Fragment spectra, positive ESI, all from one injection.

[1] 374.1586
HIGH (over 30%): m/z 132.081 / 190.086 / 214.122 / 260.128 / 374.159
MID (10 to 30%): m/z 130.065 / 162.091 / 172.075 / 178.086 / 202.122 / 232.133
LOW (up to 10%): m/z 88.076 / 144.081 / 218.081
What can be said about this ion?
Ion C20H24NO6+, likely [M+H]+ of C20H23NO6; structure open. (p = 0.81). RT = 4.2 min.
Peak assignments: 88.076 C4H10NO+; 130.065 C9H8N+; 132.081 C9H10N+; 144.081 C10H10N+; 162.091 C10H12NO+; 172.075 C11H10NO+; 178.086 C10H12NO2+; 190.086 C11H12NO2+; 202.122 C13H16NO+; 214.122 C14H16NO+; 218.081 C12H12NO3+; 232.133 C14H18NO2+; 260.128 C15H18NO3+; 374.159 C20H24NO6+ (precursor)

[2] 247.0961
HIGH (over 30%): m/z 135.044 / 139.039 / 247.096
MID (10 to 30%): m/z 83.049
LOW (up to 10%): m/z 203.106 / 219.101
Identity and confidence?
Composition C14H15O4+; not identified further. (p = 1.00). RT = 4.3 min.
Peak assignments: 83.049 C5H7O+; 135.044 C8H7O2+; 139.039 C7H7O3+; 203.106 C13H15O2+ (CO2 lost); 219.101 C13H15O3+ (CO lost); 247.096 C14H15O4+ (precursor)

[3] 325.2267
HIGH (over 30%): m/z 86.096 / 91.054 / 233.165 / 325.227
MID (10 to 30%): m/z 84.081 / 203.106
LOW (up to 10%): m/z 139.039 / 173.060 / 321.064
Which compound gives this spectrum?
[M]+ of C21H29N2O. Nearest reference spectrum Denatonium, CC[N+](CC)(CC(=O)Nc1c(C)cccc1C)Cc1ccccc1; the fit is partial, so an isomer is as likely. Belongs to Carboxylic acids and derivatives. RT = 4.3 min.
Peak assignments: 84.081 C5H10N+; 86.096 C5H12N+; 91.054 C7H7+; 233.165 C14H21N2O+ (C7H8 lost); 325.227 C21H29N2O+ (precursor)

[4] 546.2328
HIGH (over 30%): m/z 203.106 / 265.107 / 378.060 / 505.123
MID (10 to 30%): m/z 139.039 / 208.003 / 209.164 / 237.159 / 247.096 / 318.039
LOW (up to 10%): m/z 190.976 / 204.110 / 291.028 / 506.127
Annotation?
Ion C28H36NO10+, likely [2M+NH4]+ of C14H16O5; structure open. Another ion of the same compound would help confirm this. (p = 0.91). RT = 4.3 min.
Peak assignments: 139.039 C7H7O3+; 203.106 C13H15O2+; 247.096 C14H15O4+; 265.107 C14H17O5+

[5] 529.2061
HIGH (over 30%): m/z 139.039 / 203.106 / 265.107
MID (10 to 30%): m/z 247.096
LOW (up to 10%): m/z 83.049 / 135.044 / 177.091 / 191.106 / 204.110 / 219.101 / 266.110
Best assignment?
Composition C28H33O10+; not identified further. (p = 0.99). RT = 4.3 min.
Peak assignments: 83.049 C5H7O+; 135.044 C8H7O2+; 139.039 C7H7O3+; 177.091 C11H13O2+; 191.106 C12H15O2+; 203.106 C13H15O2+; 219.101 C13H15O3+; 247.096 C14H15O4+; 265.107 C14H17O5+

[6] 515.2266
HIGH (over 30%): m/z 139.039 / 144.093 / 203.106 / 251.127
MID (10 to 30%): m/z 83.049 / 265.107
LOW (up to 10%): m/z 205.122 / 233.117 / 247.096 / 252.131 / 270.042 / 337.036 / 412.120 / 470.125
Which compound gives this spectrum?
Composition C28H35O9+; not identified further. (p = 0.93). RT = 4.3 min.
Peak assignments: 83.049 C5H7O+; 139.039 C7H7O3+; 144.093 C11H12+•; 203.106 C13H15O2+; 205.122 C13H17O2+; 233.117 C14H17O3+; 247.096 C14H15O4+; 251.127 C14H19O4+; 265.107 C14H17O5+

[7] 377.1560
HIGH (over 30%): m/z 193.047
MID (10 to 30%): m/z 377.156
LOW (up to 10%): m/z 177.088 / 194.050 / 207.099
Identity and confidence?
Ion C18H26NaO7+, likely [M+Na]+ of C18H26O7; structure open. (p = 0.95). RT = 4.3 min.
Peak assignments: 177.088 C9H14NaO2+; 193.047 C8H10NaO4+; 207.099 C10H16NaO3+; 377.156 C18H26NaO7+ (precursor)

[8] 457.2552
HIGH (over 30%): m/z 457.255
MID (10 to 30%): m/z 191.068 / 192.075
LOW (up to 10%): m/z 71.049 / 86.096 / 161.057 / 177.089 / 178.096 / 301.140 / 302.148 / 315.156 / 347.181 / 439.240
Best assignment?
Ion C25H38NaO6+, likely [M+Na]+ of C25H38O6; structure open. (p = 0.97). RT = 4.3 min.
Peak assignments: 71.049 C4H7O+; 161.057 C8H10NaO2+; 177.089 C9H14NaO2+; 191.068 C9H12NaO3+; 301.140 C16H22NaO4+; 302.148 C16H23NaO4+•; 315.156 C17H24NaO4+; 347.181 C18H28NaO5+; 457.255 C25H38NaO6+ (precursor)

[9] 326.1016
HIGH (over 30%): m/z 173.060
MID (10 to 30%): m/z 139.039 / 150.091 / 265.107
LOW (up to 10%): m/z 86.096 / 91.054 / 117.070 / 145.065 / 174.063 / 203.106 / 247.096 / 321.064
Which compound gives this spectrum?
Composition C18H16NO5+; not identified further. (p = 1.00). RT = 4.3 min.
Peak assignments: 91.054 C7H7+; 117.070 C9H9+; 139.039 C7H7O3+; 145.065 C10H9O+; 173.060 C11H9O2+

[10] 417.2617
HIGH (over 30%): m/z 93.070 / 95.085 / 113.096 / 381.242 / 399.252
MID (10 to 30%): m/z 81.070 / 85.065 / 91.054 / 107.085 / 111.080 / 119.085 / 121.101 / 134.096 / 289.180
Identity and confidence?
Composition C25H37O5+; not identified further. (p = 1.00). RT = 4.3 min.
Peak assignments: 81.070 C6H9+; 85.065 C5H9O+; 91.054 C7H7+; 93.070 C7H9+; 95.085 C7H11+; 107.085 C8H11+; 111.080 C7H11O+; 113.096 C7H13O+; 119.085 C9H11+; 289.180 C18H25O3+; 381.242 C25H33O3+ (2 H2O lost); 399.252 C25H35O4+ (H2O lost)

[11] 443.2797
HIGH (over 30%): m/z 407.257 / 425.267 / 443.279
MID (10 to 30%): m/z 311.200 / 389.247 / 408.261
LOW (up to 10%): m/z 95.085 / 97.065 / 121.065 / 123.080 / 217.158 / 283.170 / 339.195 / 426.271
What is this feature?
Composition C27H39O5+; not identified further. (p = 1.00). RT = 4.3 min.
Peak assignments: 95.085 C7H11+; 97.065 C6H9O+; 121.065 C8H9O+; 123.080 C8H11O+; 217.158 C15H21O+; 311.200 C21H27O2+; 339.195 C22H27O3+; 389.247 C27H33O2+ (3 H2O lost); 407.257 C27H35O3+ (2 H2O lost); 425.267 C27H37O4+ (H2O lost); 443.279 C27H39O5+ (precursor)

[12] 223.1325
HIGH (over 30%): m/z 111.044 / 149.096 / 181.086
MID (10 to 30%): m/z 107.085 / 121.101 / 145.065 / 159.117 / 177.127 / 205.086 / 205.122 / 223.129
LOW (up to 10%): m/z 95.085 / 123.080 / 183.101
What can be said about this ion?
Composition C13H19O3+; not identified further. (p = 1.00). RT = 4.4 min.
Peak assignments: 95.085 C7H11+; 107.085 C8H11+; 111.044 C6H7O2+; 123.080 C8H11O+; 145.065 C10H9O+ (C3H10O2 lost); 149.096 C10H13O+ (C3H6O2 lost); 159.117 C12H15+ (CH2O2 + H2O lost); 177.127 C12H17O+ (CH2O2 lost); 181.086 C10H13O3+ (C3H6 lost); 183.101 C10H15O3+ (C3H4 lost); 205.122 C13H17O2+ (H2O lost)

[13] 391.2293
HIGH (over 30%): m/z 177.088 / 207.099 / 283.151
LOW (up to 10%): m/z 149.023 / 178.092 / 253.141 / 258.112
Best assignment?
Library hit: Hexa(methoxymethyl)melamine; C15H30N6O6; [M+H]+; COCN(COC)c1nc(N(COC)COC)nc(N(COC)COC)n1. A positional isomer or stereoisomer could give the same spectrum. Belongs to Organonitrogen compounds. RT = 4.4 min.
Peak assignments: 177.088 C7H9N6+; 207.099 C8H11N6O+

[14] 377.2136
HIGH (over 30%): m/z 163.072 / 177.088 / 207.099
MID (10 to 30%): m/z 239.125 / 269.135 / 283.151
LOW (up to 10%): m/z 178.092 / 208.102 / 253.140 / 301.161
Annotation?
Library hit: COCN(CO)c1nc(N(COC)COC)nc(N(COC)COC)n1; C14H28N6O6; [M+H]+. Stereochemistry is not determined. RT = 4.4 min.
Peak assignments: 163.072 C6H7N6+; 177.088 C7H9N6+; 207.099 C8H11N6O+; 283.151 C11H19N6O3+ (C3H10O3 lost); 301.161 C11H21N6O4+ (C3H8O2 lost)

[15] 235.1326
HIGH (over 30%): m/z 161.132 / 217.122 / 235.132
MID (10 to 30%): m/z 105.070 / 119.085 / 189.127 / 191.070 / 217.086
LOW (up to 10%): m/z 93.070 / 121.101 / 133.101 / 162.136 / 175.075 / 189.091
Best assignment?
Composition C14H19O3+; not identified further. (p = 1.00). RT = 4.4 min.
Peak assignments: 93.070 C7H9+; 105.070 C8H9+; 119.085 C9H11+; 133.101 C10H13+; 161.132 C12H17+ (C2H2O3 lost); 175.075 C11H11O2+ (C3H8O lost); 189.091 C12H13O2+ (C2H6O lost); 189.127 C13H17O+ (CH2O2 lost); 191.070 C11H11O3+ (C3H8 lost); 217.122 C14H17O2+ (H2O lost); 235.132 C14H19O3+ (precursor)

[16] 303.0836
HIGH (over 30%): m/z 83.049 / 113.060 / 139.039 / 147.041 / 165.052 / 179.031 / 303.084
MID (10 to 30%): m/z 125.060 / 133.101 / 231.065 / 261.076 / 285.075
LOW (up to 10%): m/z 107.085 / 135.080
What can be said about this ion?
Ion C14H16NaO6+, likely [M+Na]+ of C14H16O6; structure open. (p = 0.97). RT = 4.4 min.
Peak assignments: 83.049 C5H7O+; 107.085 C8H11+; 113.060 C6H9O2+; 125.060 C7H9O2+; 133.101 C10H13+; 135.080 C9H11O+; 139.039 C7H7O3+; 147.041 C7H8NaO2+; 165.052 C7H10NaO3+; 179.031 C7H8NaO4+; 231.065 C13H11O4+ (CH5NaO2 lost); 261.076 C14H13O5+ (H3NaO lost); 303.084 C14H16NaO6+ (precursor)

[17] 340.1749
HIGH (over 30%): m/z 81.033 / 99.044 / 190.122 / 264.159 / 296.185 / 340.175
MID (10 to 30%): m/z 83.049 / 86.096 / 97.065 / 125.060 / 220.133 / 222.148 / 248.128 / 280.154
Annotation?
Composition C17H26NO6+; not identified further. (p = 0.97). RT = 4.4 min.
Peak assignments: 81.033 C5H5O+; 83.049 C5H7O+; 86.096 C5H12N+; 97.065 C6H9O+; 99.044 C5H7O2+; 125.060 C7H9O2+; 190.122 C12H16NO+; 220.133 C13H18NO2+; 222.148 C13H20NO2+; 248.128 C14H18NO3+ (C3H8O3 lost); 264.159 C15H22NO3+ (C2H4O3 lost); 280.154 C15H22NO4+ (C2H4O2 lost); 296.185 C16H26NO4+ (CO2 lost); 340.175 C17H26NO6+ (precursor)

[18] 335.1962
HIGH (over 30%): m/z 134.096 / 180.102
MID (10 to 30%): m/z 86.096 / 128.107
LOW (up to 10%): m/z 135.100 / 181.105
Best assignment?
Ion C18H27N2O4+, likely [M+H]+ of C18H26N2O4; structure open. Class: Carboxylic acids and derivatives. (p = 1.00). RT = 4.4 min.
Candidates for C18H26N2O4 [M+H]+, with the chance of each: Simplicilliumtide H, CCC(C)C(NC(C)=O)C(=O)N(C)C(Cc1ccccc1)C(=O)O (0.24); CC(=O)NC(CC(C)C)C(=O)N(C)C(Cc1ccccc1)C(=O)O (in silico) (0.06); none of these (0.70)
Peak assignments: 86.096 C5H12N+; 128.107 C7H14NO+; 134.096 C9H12N+; 180.102 C10H14NO2+

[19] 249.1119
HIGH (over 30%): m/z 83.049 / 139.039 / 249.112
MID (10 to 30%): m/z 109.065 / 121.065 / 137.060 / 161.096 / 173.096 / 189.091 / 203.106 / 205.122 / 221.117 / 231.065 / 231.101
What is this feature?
Composition C14H17O4+; not identified further. (p = 1.00). RT = 4.4 min.
Peak assignments: 83.049 C5H7O+; 109.065 C7H9O+; 121.065 C8H9O+; 137.060 C8H9O2+; 139.039 C7H7O3+; 161.096 C11H13O+ (C3H4O3 lost); 173.096 C12H13O+ (C2H4O3 lost); 189.091 C12H13O2+ (C2H4O2 lost); 203.106 C13H15O2+ (CH2O2 lost); 205.122 C13H17O2+ (CO2 lost); 221.117 C13H17O3+ (CO lost); 231.101 C14H15O3+ (H2O lost); 249.112 C14H17O4+ (precursor)

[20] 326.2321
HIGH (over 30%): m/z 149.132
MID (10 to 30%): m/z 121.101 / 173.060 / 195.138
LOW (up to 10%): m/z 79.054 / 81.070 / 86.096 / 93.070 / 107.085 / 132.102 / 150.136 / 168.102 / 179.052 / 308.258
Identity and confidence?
Composition C18H32NO4+; not identified further. (p = 1.00). RT = 4.4 min.
Peak assignments: 79.054 C6H7+; 81.070 C6H9+; 86.096 C5H12N+; 93.070 C7H9+; 107.085 C8H11+; 132.102 C6H14NO2+; 149.132 C11H17+; 168.102 C9H14NO2+; 173.060 C11H9O2+; 195.138 C12H19O2+

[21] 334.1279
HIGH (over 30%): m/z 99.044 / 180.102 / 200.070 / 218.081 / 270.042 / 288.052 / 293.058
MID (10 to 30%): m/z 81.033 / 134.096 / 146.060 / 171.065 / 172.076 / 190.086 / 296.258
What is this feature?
Composition C17H20NO6+; not identified further. (p = 0.99). RT = 4.5 min.
Peak assignments: 81.033 C5H5O+; 99.044 C5H7O2+; 134.096 C9H12N+; 146.060 C9H8NO+; 171.065 C8H11O4+; 172.076 C11H10NO+; 180.102 C10H14NO2+; 190.086 C11H12NO2+; 200.070 C12H10NO2+; 218.081 C12H12NO3+

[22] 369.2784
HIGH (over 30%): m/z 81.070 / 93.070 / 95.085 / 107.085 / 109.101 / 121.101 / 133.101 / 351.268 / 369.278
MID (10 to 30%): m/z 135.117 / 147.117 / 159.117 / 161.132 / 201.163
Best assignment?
Composition C25H37O2+; not identified further. (p = 1.00). RT = 4.5 min.
Peak assignments: 81.070 C6H9+; 93.070 C7H9+; 95.085 C7H11+; 107.085 C8H11+; 109.101 C8H13+; 133.101 C10H13+; 135.117 C10H15+; 147.117 C11H15+; 159.117 C12H15+; 161.132 C12H17+; 201.163 C15H21+; 351.268 C25H35O+ (H2O lost); 369.278 C25H37O2+ (precursor)

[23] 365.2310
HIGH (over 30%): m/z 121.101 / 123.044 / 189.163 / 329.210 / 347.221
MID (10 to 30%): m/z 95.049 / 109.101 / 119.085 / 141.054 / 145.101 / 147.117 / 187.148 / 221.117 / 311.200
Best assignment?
Composition C21H33O5+; not identified further. (p = 1.00). RT = 4.5 min.
Peak assignments: 95.049 C6H7O+; 109.101 C8H13+; 119.085 C9H11+; 123.044 C7H7O2+; 141.054 C7H9O3+; 145.101 C11H13+; 147.117 C11H15+; 187.148 C14H19+; 189.163 C14H21+; 221.117 C13H17O3+; 311.200 C21H27O2+ (3 H2O lost); 329.210 C21H29O3+ (2 H2O lost); 347.221 C21H31O4+ (H2O lost)

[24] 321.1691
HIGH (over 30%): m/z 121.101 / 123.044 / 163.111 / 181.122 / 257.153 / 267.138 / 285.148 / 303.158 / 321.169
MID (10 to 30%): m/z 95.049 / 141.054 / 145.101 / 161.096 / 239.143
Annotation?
Ion C18H25O5+, likely [M+H]+ of C18H24O5; structure open. (p = 0.97). RT = 4.5 min.
Candidates for C18H24O5 [M+H]+, with the chance of each: CC12CCC3C(CCC4(O)C(O)C(=O)C=CC34O)C1CCC2=O (0.04); Tricycloalternarene L, CC(CCC(=O)O)C1=CCC2(C)OC3=C(CC12)C(=O)CCC3O (0.03); Tricycloalternarene a, CC(CCC(=O)O)C1=CCC2(C)OC3=C(CC12)C(=O)C(O)CC3 (0.03); none of these (0.90)
Peak assignments: 95.049 C6H7O+; 123.044 C7H7O2+; 141.054 C7H9O3+; 145.101 C11H13+; 161.096 C11H13O+; 163.111 C11H15O+; 181.122 C11H17O2+; 239.143 C17H19O+ (CH6O4 lost); 257.153 C17H21O2+ (CH2O2 + H2O lost); 267.138 C18H19O2+ (3 H2O lost); 285.148 C18H21O3+ (2 H2O lost); 303.158 C18H23O4+ (H2O lost); 321.169 C18H25O5+ (precursor)

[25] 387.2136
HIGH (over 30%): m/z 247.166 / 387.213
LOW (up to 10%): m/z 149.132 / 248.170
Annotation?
Ion C21H32NaO5+, likely [M+Na]+ of C21H32O5; structure open. (p = 0.98). RT = 4.5 min.
Candidates for C21H32O5 [M+Na]+, with the chance of each: Talarolutin B, CC1CC(=O)C2=C(O1)OC1(C)CCC3C(C)(C)C(O)CC(O)C3(C)C1C2 (0.22); Tricycloalternarene 6a, CC(CCC(O)C(C)(C)O)C1=CCC2(C)OC3=C(CC12)C(=O)CCC3O (0.11); Tricycloalternarene E, CC(CO)CCCC(C)C1=CCC2(C)OC3=C(CC12O)C(=O)C(O)CC3 (0.11); Tricycloalternarene 6b, CC(CCC(O)C(C)(C)O)C1=CCC2(C)OC3=C(CC12)C(=O)C(O)CC3 (0.08); none of these (0.48)
Peak assignments: 149.132 C11H17+; 247.166 C14H24NaO2+; 387.213 C21H32NaO5+ (precursor)

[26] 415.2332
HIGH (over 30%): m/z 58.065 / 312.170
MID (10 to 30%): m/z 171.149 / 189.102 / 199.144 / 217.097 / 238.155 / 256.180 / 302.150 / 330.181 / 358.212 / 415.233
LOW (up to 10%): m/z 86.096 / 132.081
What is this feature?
Neutral formula C22H30N4O4 ([M+H]+); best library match Tentoxin, SMILES CC(C)CC1NC(=O)C(C)N(C)C(=O)CNC(=O)C(=Cc2ccccc2)N(C)C1=O. Isomers are not excluded. Class: Carboxylic acids and derivatives. RT = 4.5 min.
Peak assignments: 58.065 C3H8N+; 86.096 C5H12N+; 132.081 C9H10N+; 171.149 C9H19N2O+; 189.102 C11H13N2O+; 199.144 C10H19N2O2+; 217.097 C12H13N2O2+; 238.155 C12H20N3O2+; 256.180 C16H22N3+; 302.150 C16H20N3O3+; 312.170 C18H22N3O2+; 330.181 C18H24N3O3+ (C4H7NO lost); 358.212 C20H28N3O3+ (C2H3NO lost); 415.233 C22H31N4O4+ (precursor)

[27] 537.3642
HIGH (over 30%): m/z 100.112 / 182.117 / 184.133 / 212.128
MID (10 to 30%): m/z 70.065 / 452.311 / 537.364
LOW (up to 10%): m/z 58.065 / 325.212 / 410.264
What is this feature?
Ion C28H49N4O6+, likely [M+H]+ of C28H48N4O6; structure open. Class: Peptidomimetics. (p = 0.93). RT = 4.6 min.
Peak assignments: 58.065 C3H8N+; 70.065 C4H8N+; 100.112 C6H14N+; 182.117 C10H16NO2+; 184.133 C10H18NO2+; 212.128 C11H18NO3+; 325.212 C17H29N2O4+; 410.264 C21H36N3O5+; 452.311 C24H42N3O5+ (C4H7NO lost); 537.364 C28H49N4O6+ (precursor)

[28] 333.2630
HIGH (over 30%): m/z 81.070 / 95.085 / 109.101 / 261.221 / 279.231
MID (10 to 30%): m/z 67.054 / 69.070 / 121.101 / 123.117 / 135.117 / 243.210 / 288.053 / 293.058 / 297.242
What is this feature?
Ion C18H37O5+, likely [M+H]+ of C18H36O5; structure open. Class: Fatty Acyls. (p = 0.98). RT = 4.6 min.
Peak assignments: 67.054 C5H7+; 69.070 C5H9+; 81.070 C6H9+; 95.085 C7H11+; 109.101 C8H13+; 123.117 C9H15+; 135.117 C10H15+; 243.210 C18H27+ (H10O5 lost); 261.221 C18H29O+ (H8O4 lost); 279.231 C18H31O2+ (3 H2O lost); 297.242 C18H33O3+ (2 H2O lost)

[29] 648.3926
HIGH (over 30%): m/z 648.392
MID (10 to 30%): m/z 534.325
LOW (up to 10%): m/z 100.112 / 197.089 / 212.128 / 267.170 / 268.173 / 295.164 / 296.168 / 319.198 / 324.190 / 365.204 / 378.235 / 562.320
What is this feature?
Ion C31H55N5NaO8+, likely [M+Na]+ of C31H55N5O8; structure open. Class: Peptidomimetics. (p = 0.94). RT = 4.6 min.
Peak assignments: 100.112 C6H14N+; 197.089 C7H14N2NaO3+; 212.128 C11H18NO3+; 267.170 C14H23N2O3+; 268.173 C10H23N5NaO2+; 295.164 C15H23N2O4+; 324.190 C14H27N3NaO4+; 534.325 C25H45N5NaO6+; 562.320 C26H45N5NaO7+ (C5H10O lost); 648.392 C31H55N5NaO8+ (precursor)

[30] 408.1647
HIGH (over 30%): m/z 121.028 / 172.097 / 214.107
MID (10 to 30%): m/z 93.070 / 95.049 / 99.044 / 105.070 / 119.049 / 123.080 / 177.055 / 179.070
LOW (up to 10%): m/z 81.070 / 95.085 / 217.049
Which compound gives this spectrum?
Composition C20H26NO8+; not identified further. (p = 0.95). RT = 4.6 min.
Peak assignments: 81.070 C6H9+; 93.070 C7H9+; 95.049 C6H7O+; 95.085 C7H11+; 99.044 C5H7O2+; 105.070 C8H9+; 119.049 C8H7O+; 121.028 C7H5O2+; 123.080 C8H11O+; 172.097 C8H14NO3+; 177.055 C10H9O3+; 179.070 C10H11O3+; 214.107 C10H16NO4+; 217.049 C12H9O4+

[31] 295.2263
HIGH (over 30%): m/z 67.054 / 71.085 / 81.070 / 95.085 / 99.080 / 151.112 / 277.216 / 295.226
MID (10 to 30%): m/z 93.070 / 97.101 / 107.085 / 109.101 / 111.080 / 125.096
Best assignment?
FA 18:3;O, C18H30O3, [M+H]+ (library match). Compound class: fatty acid. RT = 4.6 min.
Peak assignments: 67.054 C5H7+; 71.085 C5H11+; 81.070 C6H9+; 93.070 C7H9+; 95.085 C7H11+; 97.101 C7H13+; 99.080 C6H11O+; 107.085 C8H11+; 109.101 C8H13+; 125.096 C8H13O+; 151.112 C10H15O+; 277.216 C18H29O2+ (H2O lost); 295.226 C18H31O3+ (precursor)

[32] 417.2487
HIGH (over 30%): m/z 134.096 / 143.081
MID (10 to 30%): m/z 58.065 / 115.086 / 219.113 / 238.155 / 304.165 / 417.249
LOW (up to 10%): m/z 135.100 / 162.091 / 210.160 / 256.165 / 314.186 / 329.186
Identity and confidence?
Ion C22H33N4O4+, likely [M+H]+ of C22H32N4O4; structure open. Class: Carboxylic acids and derivatives. (p = 1.00). RT = 4.6 min.
Candidates for C22H32N4O4 [M+H]+, with the chance of each: CC(C)CC1N=C(O)C(C)N(C)C(=O)CN=C(O)C(Cc2ccccc2)N(C)C1=O (0.14); CC(C)CC1NC(=O)C(Cc2ccccc2)N(C)C(=O)CNC(=O)C(C)N(C)C1=O (in silico) (0.03); none of these (0.83)
Peak assignments: 58.065 C3H8N+; 115.086 C5H11N2O+; 134.096 C9H12N+; 143.081 C6H11N2O2+; 162.091 C10H12NO+; 210.160 C11H20N3O+; 219.113 C12H15N2O2+; 238.155 C12H20N3O2+; 256.165 C12H22N3O3+; 304.165 C16H22N3O3+; 314.186 C18H24N3O2+; 329.186 C19H25N2O3+ (C3H8N2O lost); 417.249 C22H33N4O4+ (precursor)

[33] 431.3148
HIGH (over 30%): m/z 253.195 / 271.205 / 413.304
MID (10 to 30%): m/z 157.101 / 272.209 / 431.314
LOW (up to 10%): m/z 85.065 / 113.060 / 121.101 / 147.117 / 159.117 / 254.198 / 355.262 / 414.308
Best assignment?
Level 3: related to the [M+H]+ ion of diosgenin, CC1CCC2(OC1)OC1CC3C4CC=C5CC(O)CCC5(C)C4CCC3(C)C1C2C, with +O (+15.9949 Da). (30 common, 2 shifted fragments) Likely C27H42O4, observed as [M+H]+. Reads as an extra oxygen (hydroxylated or oxidized form). The link is tentative. RT = 4.6 min.
Peak assignments: 147.117 C11H15+; 157.101 C12H13+; 159.117 C12H15+; 253.195 C19H25+; 271.205 C19H27O+; 431.314 C27H43O4+ (precursor)

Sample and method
Source: Alternaria
MS platform: Q Exactive
Study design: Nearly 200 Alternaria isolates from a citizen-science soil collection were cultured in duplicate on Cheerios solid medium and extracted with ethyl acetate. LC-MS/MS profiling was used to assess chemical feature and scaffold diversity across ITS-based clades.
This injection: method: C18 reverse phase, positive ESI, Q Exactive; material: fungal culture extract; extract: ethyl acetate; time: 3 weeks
Dataset: Chemical and Genetic Fungal Diversity
MassIVE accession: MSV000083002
